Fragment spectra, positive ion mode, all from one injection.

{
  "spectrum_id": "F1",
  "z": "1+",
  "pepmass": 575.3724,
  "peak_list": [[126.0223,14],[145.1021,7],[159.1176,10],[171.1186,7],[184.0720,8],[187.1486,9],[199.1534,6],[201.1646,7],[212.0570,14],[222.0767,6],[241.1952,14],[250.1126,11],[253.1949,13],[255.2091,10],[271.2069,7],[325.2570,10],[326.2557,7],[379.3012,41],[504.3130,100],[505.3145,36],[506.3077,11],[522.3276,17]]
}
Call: Ion C29H55N2O7S+, likely [M+NH4]+ of C29H51NO7S; structure open. Likely class: Steroids and steroid derivatives. (p = 0.94). Eluted at 4.8 min.
Candidates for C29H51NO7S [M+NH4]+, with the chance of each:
  CC(CCCC(C)C1CCC2C3C(O)CC4CC(O)CCC4(C)C3CC(O)C12C)C(=O)NCCS(=O)(=O)O 0.47
  something else 0.53
Fragment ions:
  m/z 126.0223 C2H8NO3S+
  m/z 145.1021 C11H13+
  m/z 159.1176 C12H15+
  m/z 187.1486 C14H19+
  m/z 201.1646 C15H21+
  m/z 212.0570 C12H8N2O2+•
  m/z 222.0767 C11H12NO4+
  m/z 241.1952 C18H25+
  m/z 250.1126 C13H18N2OS+•
  m/z 253.1949 C19H25+
  m/z 325.2570 C20H37OS+
  m/z 379.3012 C24H43OS+ loss of C5H12N2O6
  m/z 504.3130 C29H46NO4S+ loss of H9NO3
  m/z 506.3077 C29H46O5S+•

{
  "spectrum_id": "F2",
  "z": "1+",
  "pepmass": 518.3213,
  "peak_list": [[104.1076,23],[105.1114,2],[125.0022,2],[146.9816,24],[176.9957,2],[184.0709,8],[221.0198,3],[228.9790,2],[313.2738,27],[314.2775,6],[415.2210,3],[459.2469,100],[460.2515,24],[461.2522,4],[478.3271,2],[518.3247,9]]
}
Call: [M+Na]+ of LPC 16:0, C24H50NO7P. (p = 0.96). Eluted at 5.8 min.
Fragment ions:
  m/z 104.1076 C5H14NO+
  m/z 146.9816 C2H5NaO4P+
  m/z 313.2738 C19H37O3+
  m/z 459.2469 C21H41NaO7P+ loss of C3H9N
  m/z 518.3247 C24H50NNaO7P+ precursor

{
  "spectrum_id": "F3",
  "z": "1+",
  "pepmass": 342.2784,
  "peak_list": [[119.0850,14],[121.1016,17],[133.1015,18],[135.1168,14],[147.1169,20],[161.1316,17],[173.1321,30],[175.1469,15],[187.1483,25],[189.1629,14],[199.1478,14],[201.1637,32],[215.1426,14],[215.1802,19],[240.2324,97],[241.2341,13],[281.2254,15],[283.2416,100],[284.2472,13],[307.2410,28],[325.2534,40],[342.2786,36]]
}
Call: Ion formula C23H36NO+; adduct and structure open. (p = 0.98). Eluted at 4.7 min.
Fragment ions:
  m/z 119.0850 C9H11+
  m/z 121.1016 C9H13+
  m/z 133.1015 C10H13+
  m/z 135.1168 C10H15+
  m/z 147.1169 C11H15+ loss of C12H21NO
  m/z 161.1316 C12H17+ loss of C11H19NO
  m/z 173.1321 C13H17+ loss of C10H19NO
  m/z 187.1483 C14H19+ loss of C9H17NO
  m/z 189.1629 C14H21+ loss of C9H15NO
  m/z 199.1478 C15H19+ loss of C8H17NO
  m/z 201.1637 C15H21+ loss of C8H15NO
  m/z 215.1426 C15H19O+ loss of C8H17N
  m/z 215.1802 C16H23+ loss of C7H13NO
  m/z 240.2324 C15H30NO+ loss of C8H6
  m/z 281.2254 C21H29+ loss of C2H7NO
  m/z 283.2416 C21H31+ loss of C2H5NO
  m/z 307.2410 C23H31+ loss of H2O + NH3
  m/z 325.2534 C23H33O+ loss of NH3
  m/z 342.2786 C23H36NO+ precursor

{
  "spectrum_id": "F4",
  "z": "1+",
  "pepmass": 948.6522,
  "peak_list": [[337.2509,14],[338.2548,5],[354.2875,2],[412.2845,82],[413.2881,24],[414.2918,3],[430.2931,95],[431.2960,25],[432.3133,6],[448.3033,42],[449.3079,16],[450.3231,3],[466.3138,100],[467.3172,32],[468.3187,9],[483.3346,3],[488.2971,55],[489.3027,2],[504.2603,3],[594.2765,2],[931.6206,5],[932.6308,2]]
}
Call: Ion formula C52H90N3O12+; adduct and structure open. This ion alone may not settle the call. (p = 0.95). Eluted at 4.5 min.
Fragment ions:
  m/z 337.2509 C22H31N3+•
  m/z 412.2845 C26H38NO3+
  m/z 488.2971 C23H42N3O8+

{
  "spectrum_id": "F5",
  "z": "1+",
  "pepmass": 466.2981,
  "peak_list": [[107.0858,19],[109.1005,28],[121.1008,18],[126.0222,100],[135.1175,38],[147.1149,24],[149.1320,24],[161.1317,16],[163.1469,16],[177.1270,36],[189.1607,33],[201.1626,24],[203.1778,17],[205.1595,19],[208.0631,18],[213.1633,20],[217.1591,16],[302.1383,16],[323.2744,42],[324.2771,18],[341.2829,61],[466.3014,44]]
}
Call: Ion formula C26H44NO4S+; adduct and structure open. Likely class: Steroids and steroid derivatives. (p = 1.00). Eluted at 5.2 min.
Fragment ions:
  m/z 107.0858 C8H11+
  m/z 109.1005 C8H13+
  m/z 121.1008 C9H13+
  m/z 126.0222 C2H8NO3S+
  m/z 135.1175 C10H15+
  m/z 149.1320 C11H17+
  m/z 161.1317 C12H17+
  m/z 177.1270 C12H17O+
  m/z 205.1595 C14H21O+
  m/z 208.0631 C7H14NO4S+
  m/z 213.1633 C16H21+
  m/z 217.1591 C15H21O+
  m/z 323.2744 C24H35+ loss of C2H9NO4S
  m/z 341.2829 C24H37O+ loss of C2H7NO3S
  m/z 466.3014 C26H44NO4S+ precursor

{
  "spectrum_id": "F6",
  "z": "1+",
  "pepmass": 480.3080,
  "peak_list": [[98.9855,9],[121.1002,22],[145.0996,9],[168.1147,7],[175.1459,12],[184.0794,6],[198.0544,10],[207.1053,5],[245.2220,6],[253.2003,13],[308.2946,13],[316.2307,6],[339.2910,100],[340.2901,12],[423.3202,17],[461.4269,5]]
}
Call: LPE 18:1, C23H46NO7P, [M+H]+; lysophosphatidylethanolamine by its class-specific fragments. Eluted at 5.9 min.
Fragment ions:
  m/z 121.1002 C9H13+
  m/z 308.2946 C20H38NO+ loss of C3H9O6P

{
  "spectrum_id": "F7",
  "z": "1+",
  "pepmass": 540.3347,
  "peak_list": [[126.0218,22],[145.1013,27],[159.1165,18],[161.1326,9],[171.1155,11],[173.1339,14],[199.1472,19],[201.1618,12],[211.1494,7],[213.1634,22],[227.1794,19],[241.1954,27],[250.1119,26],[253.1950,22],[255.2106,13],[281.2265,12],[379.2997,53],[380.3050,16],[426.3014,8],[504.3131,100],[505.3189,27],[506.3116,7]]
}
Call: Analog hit: (((3a,7a,14a)-3,7,14-trihydroxy-24-oxocholan-24-yl)amino)ethanesulfonic acid | CC(CCC(=O)NCCS(=O)(=O)O)C1CCC2(O)C3C(O)CC4CC(O)CCC4(C)C3CCC12C | [M+H-H2O]+ | delta +42.0470 | +C3H6. Ion formula C29H50NO6S+. Treat the relationship as a lead only. Eluted at 4.8 min.
Fragment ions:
  m/z 126.0218 C2H8NO3S+
  m/z 145.1013 C11H13+
  m/z 159.1165 C12H15+
  m/z 161.1326 C12H17+
  m/z 199.1472 C15H19+
  m/z 213.1634 C16H21+
  m/z 227.1794 C17H23+
  m/z 241.1954 C18H25+
  m/z 253.1950 C19H25+
  m/z 255.2106 C19H27+
  m/z 281.2265 C21H29+
  m/z 379.2997 C27H39O+ loss of C2H11NO5S
  m/z 504.3131 C29H46NO4S+ loss of 2 H2O

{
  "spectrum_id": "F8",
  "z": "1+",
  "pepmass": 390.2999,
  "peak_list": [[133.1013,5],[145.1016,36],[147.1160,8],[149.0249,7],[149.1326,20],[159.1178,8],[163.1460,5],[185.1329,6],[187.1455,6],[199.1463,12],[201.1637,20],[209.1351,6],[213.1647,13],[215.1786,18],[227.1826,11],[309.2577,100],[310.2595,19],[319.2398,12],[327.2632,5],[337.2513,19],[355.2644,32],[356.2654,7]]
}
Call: Ion formula C24H40NO3+; adduct and structure open. Likely class: Steroids and steroid derivatives. (p = 0.98). Eluted at 4.8 min.
Candidates, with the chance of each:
  CC(CCC(=O)O)C1CCC2C3=CCC4CCCCC4(C)C3CC(=O)C21C as [M+NH4]+ (in silico) 0.07
  CC(CCC(=O)O)C1CCC2C3CCC4CC(N)CCC4(C)C3CC(=O)C12C as [M+H]+ (in silico) 0.03
  something else 0.90
Fragment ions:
  m/z 133.1013 C10H13+
  m/z 145.1016 C11H13+
  m/z 147.1160 C11H15+
  m/z 149.1326 C11H17+
  m/z 185.1329 C14H17+
  m/z 201.1637 C15H21+ loss of C9H19NO3
  m/z 213.1647 C16H21+ loss of C8H19NO3
  m/z 215.1786 C16H23+ loss of C8H17NO3
  m/z 309.2577 C23H33+ loss of CH7NO3
  m/z 337.2513 C24H33O+ loss of 2 H2O + NH3
  m/z 355.2644 C24H35O2+ loss of H2O + NH3

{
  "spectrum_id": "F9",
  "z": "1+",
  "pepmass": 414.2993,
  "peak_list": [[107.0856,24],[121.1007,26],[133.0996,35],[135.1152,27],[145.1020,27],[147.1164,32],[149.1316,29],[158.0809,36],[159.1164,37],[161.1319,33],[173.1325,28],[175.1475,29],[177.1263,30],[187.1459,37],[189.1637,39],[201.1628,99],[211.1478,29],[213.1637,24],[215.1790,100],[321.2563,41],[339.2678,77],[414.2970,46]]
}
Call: Ion formula C26H40NO3+; adduct and structure open. Likely class: Steroids and steroid derivatives. May be an in-source fragment. (p = 1.00). Eluted at 5.0 min.
Fragment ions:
  m/z 107.0856 C8H11+
  m/z 121.1007 C9H13+
  m/z 145.1020 C11H13+
  m/z 147.1164 C11H15+
  m/z 149.1316 C11H17+
  m/z 158.0809 C7H12NO3+
  m/z 159.1164 C12H15+
  m/z 161.1319 C12H17+
  m/z 173.1325 C13H17+
  m/z 175.1475 C13H19+
  m/z 177.1263 C12H17O+
  m/z 189.1637 C14H21+
  m/z 201.1628 C15H21+
  m/z 211.1478 C16H19+
  m/z 213.1637 C16H21+
  m/z 215.1790 C16H23+ loss of C10H17NO3
  m/z 321.2563 C24H33+ loss of C2H7NO3
  m/z 339.2678 C24H35O+ loss of C2H5NO2
  m/z 414.2970 C26H40NO3+ precursor

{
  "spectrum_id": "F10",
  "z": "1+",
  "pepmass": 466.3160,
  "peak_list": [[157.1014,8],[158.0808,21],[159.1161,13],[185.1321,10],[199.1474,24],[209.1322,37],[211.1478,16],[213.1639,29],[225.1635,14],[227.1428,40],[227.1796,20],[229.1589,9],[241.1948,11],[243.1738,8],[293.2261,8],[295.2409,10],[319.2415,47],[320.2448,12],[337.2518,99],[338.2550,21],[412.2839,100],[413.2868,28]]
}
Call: C26H43NO6, seen as [M+H]+. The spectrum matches glycocholic acid, CC(CCC(=O)NCC(=O)O)C1CCC2C3C(O)CC4CC(O)CCC4(C)C3CC(O)C12C (MSI level 2). Ambiguous: glycohyocholic acid (CC(CCC(=O)NCC(=O)O)C1CCC2C3C(O)C(O)C4CC(O)CCC4(C)C3CCC12C) fits too. (Lipids and lipid-like molecules > Steroids and steroid derivatives) Co-elutes with F4, which gives this ion as a fragment: possibly formed in the source. Eluted at 4.5 min.
Fragment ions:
  m/z 157.1014 C12H13+
  m/z 158.0808 C7H12NO3+
  m/z 159.1161 C12H15+
  m/z 185.1321 C14H17+
  m/z 199.1474 C15H19+
  m/z 209.1322 C16H17+
  m/z 211.1478 C16H19+
  m/z 213.1639 C16H21+
  m/z 225.1635 C17H21+
  m/z 227.1428 C16H19O+
  m/z 227.1796 C17H23+
  m/z 229.1589 C16H21O+
  m/z 241.1948 C18H25+
  m/z 243.1738 C17H23O+
  m/z 319.2415 C24H31+ loss of C2H13NO6
  m/z 337.2518 C24H33O+ loss of C2H11NO5
  m/z 412.2839 C26H38NO3+ loss of 3 H2O

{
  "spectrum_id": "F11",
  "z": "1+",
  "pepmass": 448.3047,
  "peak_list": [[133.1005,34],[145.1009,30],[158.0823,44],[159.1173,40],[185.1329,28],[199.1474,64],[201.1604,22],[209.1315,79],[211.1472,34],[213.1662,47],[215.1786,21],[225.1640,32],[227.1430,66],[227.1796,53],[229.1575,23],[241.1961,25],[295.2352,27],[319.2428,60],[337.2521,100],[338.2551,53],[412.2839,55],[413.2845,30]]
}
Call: Ion formula C26H42NO5+; adduct and structure open. Likely class: Steroids and steroid derivatives. (p = 1.00). Eluted at 4.5 min.
Fragment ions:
  m/z 133.1005 C10H13+
  m/z 145.1009 C11H13+
  m/z 159.1173 C12H15+
  m/z 185.1329 C14H17+
  m/z 199.1474 C15H19+
  m/z 209.1315 C16H17+
  m/z 211.1472 C16H19+
  m/z 215.1786 C16H23+
  m/z 225.1640 C17H21+
  m/z 227.1430 C16H19O+
  m/z 227.1796 C17H23+
  m/z 319.2428 C24H31+ loss of C2H11NO5
  m/z 337.2521 C24H33O+ loss of C2H9NO4
  m/z 412.2839 C26H38NO3+ loss of 2 H2O

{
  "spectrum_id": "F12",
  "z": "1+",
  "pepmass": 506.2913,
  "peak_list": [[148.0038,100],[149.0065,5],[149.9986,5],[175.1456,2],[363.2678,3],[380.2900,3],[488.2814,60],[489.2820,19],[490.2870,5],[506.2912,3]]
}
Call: Ion C26H45NNaO5S+, likely [M+Na]+ of C26H45NO5S; structure open. Likely class: Steroids and steroid derivatives. (p = 0.99). Eluted at 5.2 min.
Candidates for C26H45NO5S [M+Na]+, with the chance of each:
  CC(CCC(=O)NCCS(=O)(=O)O)C1CCC2C3C(O)CC4CCCCC4(C)C3CCC12C 0.08
  CC(CCC(=O)NCCS(=O)(=O)O)C1CCC2C3CCC4CC(O)CCC4(C)C3CC(C)C12 0.04
  something else 0.88
Fragment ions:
  m/z 149.9986 C5H5NNaOS+
  m/z 488.2814 C26H43NNaO4S+ loss of H2O
  m/z 506.2912 C26H45NNaO5S+ precursor

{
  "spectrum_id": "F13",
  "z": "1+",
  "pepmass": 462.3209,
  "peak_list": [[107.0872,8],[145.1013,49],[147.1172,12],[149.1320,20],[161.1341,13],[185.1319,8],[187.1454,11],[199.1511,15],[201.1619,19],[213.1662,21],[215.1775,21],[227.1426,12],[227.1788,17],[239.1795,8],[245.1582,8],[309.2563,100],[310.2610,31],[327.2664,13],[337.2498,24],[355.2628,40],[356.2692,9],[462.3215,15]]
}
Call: Ion formula C27H44NO5+; adduct and structure open. Likely class: Steroids and steroid derivatives. (p = 1.00). Eluted at 5.2 min.
Fragment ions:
  m/z 145.1013 C11H13+
  m/z 147.1172 C11H15+
  m/z 149.1320 C11H17+
  m/z 185.1319 C14H17+
  m/z 227.1426 C16H19O+
  m/z 227.1788 C17H23+
  m/z 239.1795 C18H23+
  m/z 309.2563 C23H33+ loss of C4H11NO5
  m/z 355.2628 C24H35O2+ loss of C3H9NO3
  m/z 462.3215 C27H44NO5+ precursor

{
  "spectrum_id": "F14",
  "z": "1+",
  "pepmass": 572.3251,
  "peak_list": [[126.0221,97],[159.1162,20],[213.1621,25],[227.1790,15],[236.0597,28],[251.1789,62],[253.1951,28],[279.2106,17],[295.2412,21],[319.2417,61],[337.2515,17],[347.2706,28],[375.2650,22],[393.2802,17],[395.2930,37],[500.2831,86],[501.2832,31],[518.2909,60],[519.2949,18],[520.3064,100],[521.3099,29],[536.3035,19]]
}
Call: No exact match. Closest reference: a known compound, CC(CCC(O)C(C)C(=O)NCCS(=O)(=O)O)C1CCC2C3C(O)CC4CC(O)CCC4(C)C3CC(O)C12C ([M+H]+ 574.3408), shifted by -2.0157 (-H2). Likely C29H49NO8S, observed as [M+H]+. Suggests two fewer hydrogens (one more ring or double bond). The link is tentative. Eluted at 4.5 min.
Fragment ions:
  m/z 126.0221 C2H8NO3S+
  m/z 159.1162 C12H15+
  m/z 227.1790 C17H23+
  m/z 236.0597 C8H14NO5S+
  m/z 251.1789 C19H23+
  m/z 253.1951 C19H25+
  m/z 279.2106 C21H27+
  m/z 295.2412 C22H31+
  m/z 393.2802 C27H37O2+ loss of C2H13NO6S
  m/z 395.2930 C27H39O2+ loss of C2H11NO6S
  m/z 500.2831 C29H42NO4S+ loss of H8O4
  m/z 518.2909 C26H46O8S+•
  m/z 536.3035 C29H46NO6S+ loss of 2 H2O

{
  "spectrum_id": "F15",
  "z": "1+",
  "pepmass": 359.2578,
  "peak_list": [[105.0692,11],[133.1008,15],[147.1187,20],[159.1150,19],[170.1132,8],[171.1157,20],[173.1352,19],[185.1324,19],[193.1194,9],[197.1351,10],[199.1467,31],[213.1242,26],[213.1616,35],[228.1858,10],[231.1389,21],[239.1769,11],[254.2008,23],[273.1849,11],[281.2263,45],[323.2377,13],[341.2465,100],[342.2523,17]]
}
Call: Best ion formula, uncertain: C23H35O3+. May be an in-source fragment. (p = 0.77). Eluted at 4.6 min.
Fragment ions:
  m/z 105.0692 C8H9+
  m/z 133.1008 C10H13+
  m/z 185.1324 C14H17+ loss of C9H18O3
  m/z 231.1389 C15H19O2+ loss of C8H16O
  m/z 273.1849 C18H25O2+ loss of C5H10O
  m/z 281.2263 C21H29+ loss of C2H6O3
  m/z 323.2377 C23H31O+ loss of 2 H2O
  m/z 341.2465 C23H33O2+ loss of H2O

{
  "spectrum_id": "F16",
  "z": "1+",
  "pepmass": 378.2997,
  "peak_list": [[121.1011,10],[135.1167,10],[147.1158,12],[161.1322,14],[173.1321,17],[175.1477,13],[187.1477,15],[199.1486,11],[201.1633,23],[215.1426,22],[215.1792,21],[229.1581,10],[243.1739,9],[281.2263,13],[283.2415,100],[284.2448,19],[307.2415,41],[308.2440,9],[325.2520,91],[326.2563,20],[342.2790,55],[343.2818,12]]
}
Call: Ion formula C23H40NO3+; adduct and structure open. Likely class: Steroids and steroid derivatives. (p = 1.00). Eluted at 4.7 min.
Fragment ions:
  m/z 121.1011 C9H13+
  m/z 135.1167 C10H15+
  m/z 147.1158 C11H15+
  m/z 161.1322 C12H17+
  m/z 173.1321 C13H17+
  m/z 175.1477 C13H19+
  m/z 187.1477 C14H19+ loss of C9H21NO3
  m/z 199.1486 C15H19+ loss of C8H21NO3
  m/z 201.1633 C15H21+ loss of C8H19NO3
  m/z 215.1792 C16H23+ loss of C7H17NO3
  m/z 281.2263 C21H29+ loss of C2H11NO3
  m/z 283.2415 C21H31+ loss of C2H9NO3
  m/z 307.2415 C23H31+ loss of H9NO3
  m/z 325.2520 C23H33O+ loss of 2 H2O + NH3
  m/z 342.2790 C23H36NO+ loss of 2 H2O

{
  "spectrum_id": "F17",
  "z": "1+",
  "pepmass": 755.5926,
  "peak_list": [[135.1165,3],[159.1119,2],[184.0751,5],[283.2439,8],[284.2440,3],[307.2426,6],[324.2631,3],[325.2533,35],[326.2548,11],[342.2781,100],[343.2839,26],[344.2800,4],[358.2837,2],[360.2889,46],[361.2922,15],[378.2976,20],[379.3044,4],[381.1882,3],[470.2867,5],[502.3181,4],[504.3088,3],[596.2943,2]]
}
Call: Ion formula C46H79N2O6+; adduct and structure open. Likely class: Steroids and steroid derivatives. (p = 0.97). Eluted at 4.8 min.
Fragment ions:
  m/z 184.0751 C12H10NO+
  m/z 307.2426 C23H31+
  m/z 325.2533 C23H33O+
  m/z 342.2781 C23H36NO+
  m/z 360.2889 C23H38NO2+

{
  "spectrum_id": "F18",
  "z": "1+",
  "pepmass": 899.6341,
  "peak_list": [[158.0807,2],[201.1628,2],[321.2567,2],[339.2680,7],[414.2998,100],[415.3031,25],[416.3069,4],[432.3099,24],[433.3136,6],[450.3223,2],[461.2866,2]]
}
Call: Ion formula C52H87N2O10+; adduct and structure open. Likely class: Steroids and steroid derivatives. (p = 1.00). Eluted at 5.0 min.
Candidates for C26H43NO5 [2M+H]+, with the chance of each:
  glycodeoxycholic acid, CC(CCC(=O)NCC(=O)O)C1CCC2C3CCC4CC(O)CCC4(C)C3CC(O)C12C 0.30
  Glycoursodeoxycholic acid, CC(CCC(=O)NCC(=O)O)C1CCC2C3C(O)CC4CC(O)CCC4(C)C3CCC12C 0.29
  Glycohyodeoxycholic acid, CC(CCC(=O)NCC(=O)O)C1CCC2C3CC(O)C4CC(O)CCC4(C)C3CCC12C 0.04
  something else 0.37
Fragment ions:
  m/z 339.2680 C24H35O+
  m/z 414.2998 C26H40NO3+
  m/z 432.3099 C26H42NO4+

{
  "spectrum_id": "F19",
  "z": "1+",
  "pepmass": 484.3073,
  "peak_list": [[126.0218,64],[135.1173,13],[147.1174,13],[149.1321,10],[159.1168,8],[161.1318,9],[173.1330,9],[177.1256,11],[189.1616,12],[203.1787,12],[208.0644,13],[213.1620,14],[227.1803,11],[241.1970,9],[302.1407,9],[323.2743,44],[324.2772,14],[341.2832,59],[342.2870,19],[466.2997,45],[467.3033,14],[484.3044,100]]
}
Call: Taurolithocholic acid, C26H45NO5S, [M+H]+, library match (level 2). SMILES CC(CCC(=O)NCCS(=O)(=O)O)C1CCC2C3CCC4CC(O)CCC4(C)C3CCC12C. Eluted at 5.1 min.
Fragment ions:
  m/z 126.0218 C2H8NO3S+
  m/z 135.1173 C10H15+
  m/z 147.1174 C11H15+
  m/z 149.1321 C11H17+
  m/z 159.1168 C12H15+
  m/z 161.1318 C12H17+
  m/z 173.1330 C13H17+
  m/z 203.1787 C15H23+
  m/z 208.0644 C7H14NO4S+ (*C(C)CCC(=O)NCCS(=O)(=O)O)
  m/z 227.1803 C17H23+
  m/z 302.1407 C14H24NO4S+ loss of C12H22O
  m/z 323.2743 C24H35+ loss of C2H11NO5S
  m/z 341.2832 C24H37O+ loss of C2H9NO4S
  m/z 466.2997 C26H44NO4S+ loss of H2O
  m/z 484.3044 C26H46NO5S+ precursor

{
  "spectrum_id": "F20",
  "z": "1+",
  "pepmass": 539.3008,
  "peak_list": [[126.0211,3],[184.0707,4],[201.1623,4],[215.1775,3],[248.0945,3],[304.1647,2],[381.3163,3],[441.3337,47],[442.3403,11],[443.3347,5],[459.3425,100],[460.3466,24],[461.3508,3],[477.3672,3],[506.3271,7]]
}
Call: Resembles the [M+Na]+ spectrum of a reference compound (CC(CCCC(C)(O)COS(=O)(=O)O)C1CCC2C3C(O)CC4CC(O)CCC4(C)C3CC(O)C12C, m/z 555.2962); the precursor differs by -O. So [M+Na]+ of C27H48O7S. The link is tentative. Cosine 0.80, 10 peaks. Eluted at 5.2 min.
Fragment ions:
  m/z 441.3337 C27H46NaO3+ loss of H2O4S
  m/z 442.3403 C27H47NaO3+•
  m/z 459.3425 C27H48NaO4+ loss of SO3

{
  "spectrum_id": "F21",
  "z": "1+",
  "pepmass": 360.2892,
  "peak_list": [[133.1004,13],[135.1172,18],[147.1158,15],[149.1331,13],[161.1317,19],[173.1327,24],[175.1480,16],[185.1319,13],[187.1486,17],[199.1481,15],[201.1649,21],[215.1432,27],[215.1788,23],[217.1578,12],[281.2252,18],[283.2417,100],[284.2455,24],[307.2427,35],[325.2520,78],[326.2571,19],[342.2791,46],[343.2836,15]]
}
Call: Ion formula C23H38NO2+; adduct and structure open. Likely class: Steroids and steroid derivatives. (p = 0.99) Possibly an in-source product of F17. Eluted at 4.7 min.
Fragment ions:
  m/z 133.1004 C10H13+
  m/z 135.1172 C10H15+
  m/z 147.1158 C11H15+
  m/z 149.1331 C11H17+
  m/z 161.1317 C12H17+ loss of C11H21NO2
  m/z 173.1327 C13H17+ loss of C10H21NO2
  m/z 175.1480 C13H19+ loss of C10H19NO2
  m/z 185.1319 C14H17+ loss of C9H21NO2
  m/z 187.1486 C14H19+ loss of C9H19NO2
  m/z 199.1481 C15H19+ loss of C8H19NO2
  m/z 215.1432 C15H19O+ loss of C8H19NO
  m/z 215.1788 C16H23+ loss of C7H15NO2
  m/z 217.1578 C15H21O+ loss of C8H17NO
  m/z 281.2252 C21H29+ loss of C2H9NO2
  m/z 283.2417 C21H31+ loss of C2H7NO2
  m/z 307.2427 C23H31+ loss of 2 H2O + NH3
  m/z 325.2520 C23H33O+ loss of H2O + NH3
  m/z 342.2791 C23H36NO+ loss of H2O

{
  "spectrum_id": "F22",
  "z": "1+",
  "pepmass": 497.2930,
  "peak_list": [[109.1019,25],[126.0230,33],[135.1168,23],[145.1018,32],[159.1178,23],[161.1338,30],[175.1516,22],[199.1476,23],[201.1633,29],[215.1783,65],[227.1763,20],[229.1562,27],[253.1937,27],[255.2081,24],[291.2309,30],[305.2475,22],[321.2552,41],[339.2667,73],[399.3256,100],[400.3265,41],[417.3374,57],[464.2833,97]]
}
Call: [M+H-2H2O]+ of C27H48O8S: 5b-Cyprinol sulfate, CC(CCCC(CO)COS(=O)(=O)O)C1CCC2C3C(O)CC4CC(O)CCC4(C)C3CC(O)C12C, or an isomer much like it. (p = 0.93). Eluted at 4.7 min.
Candidates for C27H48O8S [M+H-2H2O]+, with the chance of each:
  5b-Cyprinol sulfate, CC(CCCC(CO)COS(=O)(=O)O)C1CCC2C3C(O)CC4CC(O)CCC4(C)C3CC(O)C12C 0.14
  something else 0.86
Fragment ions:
  m/z 109.1019 C8H13+
  m/z 135.1168 C10H15+
  m/z 145.1018 C11H13+
  m/z 159.1178 C12H15+
  m/z 175.1516 C10H23S+
  m/z 199.1476 C15H19+
  m/z 201.1633 C15H21+
  m/z 291.2309 C19H31O2+
  m/z 305.2475 C20H33O2+ loss of C7H12O4S
  m/z 339.2667 C24H35O+ loss of C3H10O5S
  m/z 399.3256 C27H43O2+ loss of H2O4S
  m/z 417.3374 C27H45O3+ loss of SO3

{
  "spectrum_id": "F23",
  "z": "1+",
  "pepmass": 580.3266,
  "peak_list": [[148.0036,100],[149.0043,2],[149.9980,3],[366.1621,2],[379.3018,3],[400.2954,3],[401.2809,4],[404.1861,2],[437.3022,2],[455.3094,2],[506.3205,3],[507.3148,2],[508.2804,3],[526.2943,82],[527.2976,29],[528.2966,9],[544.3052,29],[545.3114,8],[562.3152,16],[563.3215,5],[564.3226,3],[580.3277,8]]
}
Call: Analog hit: (((3a,7a,14a)-3,7,14-trihydroxy-24-oxocholan-24-yl)amino)ethanesulfonic acid | CC(CCC(=O)NCCS(=O)(=O)O)C1CCC2(O)C3C(O)CC4CC(O)CCC4(C)C3CCC12C | [M+Na]+ | delta +42.0470 | +C3H6. That gives C29H51NO7S ([M+Na]+). The link is tentative. Eluted at 4.8 min.
Fragment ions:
  m/z 149.9980 C5H5NNaOS+
  m/z 562.3152 C29H49NNaO6S+ loss of H2O
  m/z 580.3277 C29H51NNaO7S+ precursor

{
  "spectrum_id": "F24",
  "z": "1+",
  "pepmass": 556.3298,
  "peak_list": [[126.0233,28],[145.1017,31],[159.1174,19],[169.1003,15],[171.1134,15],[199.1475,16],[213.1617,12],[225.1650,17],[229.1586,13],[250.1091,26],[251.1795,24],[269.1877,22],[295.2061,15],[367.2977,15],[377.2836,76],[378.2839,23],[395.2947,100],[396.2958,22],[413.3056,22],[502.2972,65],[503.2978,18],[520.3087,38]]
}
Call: Ion formula C29H50NO7S+; adduct and structure open. Likely class: Steroids and steroid derivatives. (p = 0.99). Eluted at 4.5 min.
Candidates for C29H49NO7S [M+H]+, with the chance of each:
  CC(CCCC(C)C1CCC2C3C(O)CC4CC(=O)CCC4(C)C3CC(O)C12C)C(=O)NCCS(=O)(=O)O (in silico) 0.10
  something else 0.90
Fragment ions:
  m/z 145.1017 C11H13+
  m/z 159.1174 C12H15+
  m/z 169.1003 C13H13+
  m/z 199.1475 C15H19+
  m/z 229.1586 C16H21O+
  m/z 251.1795 C19H23+
  m/z 295.2061 C21H27O+
  m/z 377.2836 C27H37O+ loss of C2H13NO6S
  m/z 395.2947 C27H39O2+ loss of C2H11NO5S
  m/z 413.3056 C27H41O3+ loss of C2H9NO4S
  m/z 502.2972 C29H44NO4S+ loss of 3 H2O
  m/z 520.3087 C29H46NO5S+ loss of 2 H2O

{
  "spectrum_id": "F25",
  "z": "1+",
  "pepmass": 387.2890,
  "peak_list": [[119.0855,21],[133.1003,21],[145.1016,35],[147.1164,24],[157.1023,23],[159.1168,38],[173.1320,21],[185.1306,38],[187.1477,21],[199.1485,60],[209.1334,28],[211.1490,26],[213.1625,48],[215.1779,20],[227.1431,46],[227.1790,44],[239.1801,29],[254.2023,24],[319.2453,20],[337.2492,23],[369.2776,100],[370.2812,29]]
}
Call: C25H42O5, seen as [M+H-2H2O]+; assigned to Cholic Acid, Methyl Ester, COC(=O)CCC(C)C1CCC2C3C(O)CC4CC(O)CCC4(C)C3CC(O)C12C. Likely class: Steroids and steroid derivatives. (p = 0.91). Eluted at 5.5 min.
Candidates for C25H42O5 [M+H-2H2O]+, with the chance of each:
  Cholic Acid, Methyl Ester, COC(=O)CCC(C)C1CCC2C3C(O)CC4CC(O)CCC4(C)C3CC(O)C12C 0.91
  something else 0.09
Fragment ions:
  m/z 119.0855 C9H11+
  m/z 133.1003 C10H13+
  m/z 145.1016 C11H13+
  m/z 147.1164 C11H15+
  m/z 159.1168 C12H15+
  m/z 173.1320 C13H17+
  m/z 187.1477 C14H19+
  m/z 199.1485 C15H19+ loss of C10H20O3
  m/z 211.1490 C16H19+ loss of C9H20O3
  m/z 227.1431 C16H19O+ loss of C9H20O2
  m/z 227.1790 C17H23+ loss of C8H16O3
  m/z 239.1801 C18H23+ loss of C7H16O3
  m/z 254.2023 C19H26+•
  m/z 369.2776 C25H37O2+ loss of H2O

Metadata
Species named by the depositors: Chordata
Mass spectrometer: maXis
Health: no disease reported
Animal group: reptile
Material: feces (bile acid extract)
Method: C18 reverse phase, ESI positive, maXis Impact HD
Extract: methanol (100%)
Study: TEST Bile Acids
